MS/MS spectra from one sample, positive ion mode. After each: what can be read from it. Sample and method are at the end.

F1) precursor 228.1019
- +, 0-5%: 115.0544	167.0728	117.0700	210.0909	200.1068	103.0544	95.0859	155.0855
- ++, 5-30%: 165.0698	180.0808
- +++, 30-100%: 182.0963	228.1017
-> Ion formula C14H14NO2+; adduct and structure open. Estimated probability 1.00. Eluted at 258 s.

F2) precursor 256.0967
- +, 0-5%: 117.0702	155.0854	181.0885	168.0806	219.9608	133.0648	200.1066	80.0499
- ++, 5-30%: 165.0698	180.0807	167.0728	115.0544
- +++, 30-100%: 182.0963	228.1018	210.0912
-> C15H14NO3+; most likely C15H13NO3 as [M+H]+. No structure assigned. Estimated probability 0.80. Eluted at 258 s.
Ranked candidates for C15H13NO3 [M+H]+: O=Cc1ccc2n1C(Cc1ccccc1)C(=O)OC2, p=0.31 | something else, p=0.69

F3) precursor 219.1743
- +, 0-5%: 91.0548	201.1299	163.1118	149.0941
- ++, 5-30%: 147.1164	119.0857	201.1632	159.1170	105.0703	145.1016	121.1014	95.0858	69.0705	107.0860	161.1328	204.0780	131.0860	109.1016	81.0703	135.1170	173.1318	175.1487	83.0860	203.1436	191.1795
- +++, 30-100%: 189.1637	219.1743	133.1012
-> Ion formula C15H23O+; adduct and structure open. Estimated probability 1.00. Eluted at 259 s.

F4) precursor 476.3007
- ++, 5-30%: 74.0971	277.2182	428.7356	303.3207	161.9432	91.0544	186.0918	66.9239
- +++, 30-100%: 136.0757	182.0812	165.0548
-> C27H42NO6+; most likely C27H41NO6 as [M+H]+. No structure assigned. Likely class: Carboxylic acids and derivatives. Estimated probability 0.95. Eluted at 259 s.

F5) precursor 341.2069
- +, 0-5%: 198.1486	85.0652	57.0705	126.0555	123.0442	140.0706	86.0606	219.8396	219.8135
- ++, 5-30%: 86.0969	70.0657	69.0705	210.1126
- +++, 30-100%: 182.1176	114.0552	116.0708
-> C17H29N2O5+; most likely C17H28N2O5 as [M+H]+. No structure assigned. Likely class: Carboxylic acids and derivatives. Estimated probability 0.91. Eluted at 262 s.

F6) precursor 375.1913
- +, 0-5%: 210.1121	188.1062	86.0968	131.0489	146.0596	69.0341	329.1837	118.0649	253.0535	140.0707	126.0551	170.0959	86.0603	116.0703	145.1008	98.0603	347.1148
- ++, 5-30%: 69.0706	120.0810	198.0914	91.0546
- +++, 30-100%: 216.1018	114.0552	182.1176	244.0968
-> C20H27N2O5+; most likely C20H26N2O5 as [M+H]+. No structure assigned. Estimated probability 0.82. Eluted at 262 s.

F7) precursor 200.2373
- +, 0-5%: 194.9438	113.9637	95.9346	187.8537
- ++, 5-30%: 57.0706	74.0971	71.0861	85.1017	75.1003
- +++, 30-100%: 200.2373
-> Ion formula C13H30N+; adduct and structure open. Likely class: Organonitrogen compounds. Estimated probability 1.00. Eluted at 263 s.

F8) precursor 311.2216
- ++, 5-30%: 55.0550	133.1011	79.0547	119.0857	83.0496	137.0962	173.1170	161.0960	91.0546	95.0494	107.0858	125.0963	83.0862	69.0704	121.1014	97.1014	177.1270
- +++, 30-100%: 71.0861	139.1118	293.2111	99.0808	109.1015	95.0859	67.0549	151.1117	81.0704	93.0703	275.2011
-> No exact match. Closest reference: FA 18:3;O ([M+H]+ 295.2268), shifted by +15.9949 (+O). Ion C18H31O4+, neutral C18H30O4. Reads as an extra oxygen (hydroxylated or oxidized form). The scaffold is a hypothesis. Eluted at 263 s.

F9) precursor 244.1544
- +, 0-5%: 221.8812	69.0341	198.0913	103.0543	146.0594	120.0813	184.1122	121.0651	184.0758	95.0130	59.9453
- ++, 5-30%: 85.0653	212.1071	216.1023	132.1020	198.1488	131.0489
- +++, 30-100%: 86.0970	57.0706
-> Ion formula C12H22NO4+; adduct and structure open. Estimated probability 1.00. Eluted at 264 s.

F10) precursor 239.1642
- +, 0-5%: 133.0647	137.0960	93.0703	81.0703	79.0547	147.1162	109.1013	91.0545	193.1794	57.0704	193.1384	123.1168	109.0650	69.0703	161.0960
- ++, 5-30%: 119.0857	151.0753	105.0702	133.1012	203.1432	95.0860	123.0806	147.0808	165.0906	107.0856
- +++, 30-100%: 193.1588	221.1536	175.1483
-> Level 2: 3,4-Dimethyl-5-pentyl-2-furanpropanoic acid | C14H22O3 | [M+H]+ | C(CCC)Cc1oc(CCC(=O)O)c(C)c1C. Eluted at 264 s.

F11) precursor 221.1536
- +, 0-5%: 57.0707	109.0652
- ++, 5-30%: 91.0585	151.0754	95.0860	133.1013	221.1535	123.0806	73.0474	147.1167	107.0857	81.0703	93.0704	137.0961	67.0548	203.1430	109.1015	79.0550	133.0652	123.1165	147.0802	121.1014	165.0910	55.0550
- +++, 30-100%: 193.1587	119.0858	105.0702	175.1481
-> Ion formula C14H21O2+; adduct and structure open. Estimated probability 1.00. Eluted at 264 s.

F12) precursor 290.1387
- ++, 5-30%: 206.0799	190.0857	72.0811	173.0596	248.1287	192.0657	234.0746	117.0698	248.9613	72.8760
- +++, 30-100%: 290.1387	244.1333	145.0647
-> Ion formula C16H20NO4+; adduct and structure open. Estimated probability 1.00. Eluted at 267 s.

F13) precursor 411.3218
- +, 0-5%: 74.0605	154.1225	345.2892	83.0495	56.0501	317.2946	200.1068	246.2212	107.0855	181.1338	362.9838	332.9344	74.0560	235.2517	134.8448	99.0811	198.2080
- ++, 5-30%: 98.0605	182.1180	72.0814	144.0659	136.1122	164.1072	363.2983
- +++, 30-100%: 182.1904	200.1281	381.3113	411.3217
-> Ion formula C23H43N2O4+; adduct and structure open. Estimated probability 0.97. Eluted at 267 s.

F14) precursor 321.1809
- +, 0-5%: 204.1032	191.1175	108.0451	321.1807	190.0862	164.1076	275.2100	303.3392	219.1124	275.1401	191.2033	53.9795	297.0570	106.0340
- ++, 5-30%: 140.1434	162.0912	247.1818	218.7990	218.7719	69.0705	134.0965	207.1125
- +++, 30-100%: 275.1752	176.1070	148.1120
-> Ion formula C17H25N2O4+; adduct and structure open. Estimated probability 0.99. Eluted at 268 s.

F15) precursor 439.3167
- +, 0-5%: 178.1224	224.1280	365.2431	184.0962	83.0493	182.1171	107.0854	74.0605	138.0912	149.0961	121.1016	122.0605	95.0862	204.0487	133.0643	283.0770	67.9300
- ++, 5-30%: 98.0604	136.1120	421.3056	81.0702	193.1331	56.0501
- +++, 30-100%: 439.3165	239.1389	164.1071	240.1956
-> Ion formula C24H43N2O5+; adduct and structure open. Estimated probability 0.99. Eluted at 269 s.

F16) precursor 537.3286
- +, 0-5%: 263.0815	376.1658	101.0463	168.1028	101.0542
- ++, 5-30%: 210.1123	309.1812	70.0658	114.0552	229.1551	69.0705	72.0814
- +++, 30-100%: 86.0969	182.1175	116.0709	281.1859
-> C27H45N4O7+; most likely C27H44N4O7 as [M+H]+. No structure assigned. Estimated probability 0.96. Eluted at 269 s.

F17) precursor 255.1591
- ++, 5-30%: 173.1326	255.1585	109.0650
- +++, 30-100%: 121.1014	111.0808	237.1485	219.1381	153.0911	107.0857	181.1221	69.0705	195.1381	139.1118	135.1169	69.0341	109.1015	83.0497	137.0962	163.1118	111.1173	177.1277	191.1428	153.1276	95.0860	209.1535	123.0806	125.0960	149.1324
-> Ion formula C14H23O4+; adduct and structure open. Another ion of the same compound would help confirm this. Estimated probability 0.98. Eluted at 270 s.

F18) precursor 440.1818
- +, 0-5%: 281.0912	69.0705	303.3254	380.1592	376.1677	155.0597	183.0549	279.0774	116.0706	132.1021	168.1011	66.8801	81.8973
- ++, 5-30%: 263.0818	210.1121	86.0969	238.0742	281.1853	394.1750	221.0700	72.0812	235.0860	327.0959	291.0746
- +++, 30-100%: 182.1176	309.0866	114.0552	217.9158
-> C23H26N3O6+; most likely C23H25N3O6 as [M+H]+. No structure assigned. Estimated probability 0.92. Eluted at 271 s.

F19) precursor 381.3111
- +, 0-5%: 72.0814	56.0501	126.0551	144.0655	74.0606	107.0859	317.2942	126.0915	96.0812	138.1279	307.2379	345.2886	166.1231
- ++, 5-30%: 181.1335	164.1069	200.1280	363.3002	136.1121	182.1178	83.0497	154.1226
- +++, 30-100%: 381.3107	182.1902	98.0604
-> C22H41N2O3+; most likely C22H40N2O3 as [M+H]+. No structure assigned. Estimated probability 0.87. Eluted at 272 s.
Ranked candidates for C22H40N2O3 [M+H]+: CC1(C)CC2(CC(C)(C)N1O)OC1(CCCCCCCCCCC1)NC2=O, p=0.29 | CC1(C)CC2(CC(C)(CO)N1)OC1(CCCCCCCCCCC1)NC2=O (in silico), p=0.04 | something else, p=0.67

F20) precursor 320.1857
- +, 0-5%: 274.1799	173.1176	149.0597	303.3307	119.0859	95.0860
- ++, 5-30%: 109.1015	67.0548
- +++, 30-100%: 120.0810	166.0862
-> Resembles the [M+H]+ spectrum of 3-hydroxynonanoyl phenylalanine (CCCCCCC(O)CC(=O)NC(Cc1ccccc1)C(=O)O, m/z 322.2013); the precursor differs by -H2. Likely C18H25NO4, observed as [M+H]+. Likely change: two fewer hydrogens (one more ring or double bond). The formula is firmer than the structure. Eluted at 273 s.

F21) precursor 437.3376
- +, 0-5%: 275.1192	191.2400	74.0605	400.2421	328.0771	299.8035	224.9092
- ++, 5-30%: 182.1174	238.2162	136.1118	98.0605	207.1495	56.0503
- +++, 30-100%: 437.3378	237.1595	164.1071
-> Ion formula C25H45N2O4+; adduct and structure open. Estimated probability 0.98. Eluted at 274 s.

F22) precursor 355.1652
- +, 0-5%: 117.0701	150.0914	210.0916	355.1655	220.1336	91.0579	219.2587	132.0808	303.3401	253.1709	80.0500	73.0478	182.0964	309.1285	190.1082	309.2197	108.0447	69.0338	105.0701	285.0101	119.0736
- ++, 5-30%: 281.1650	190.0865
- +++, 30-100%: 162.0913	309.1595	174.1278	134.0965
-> C20H23N2O4+; most likely C20H22N2O4 as [M+H]+. No structure assigned. Estimated probability 0.98. Eluted at 275 s.

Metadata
Organisms in the study include: Botrytis cinerea, Bacillus subtilis
MS platform: Q Exactive HF
Method: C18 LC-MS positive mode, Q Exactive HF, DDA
Title: Botrytis-Bacillus - Interaction
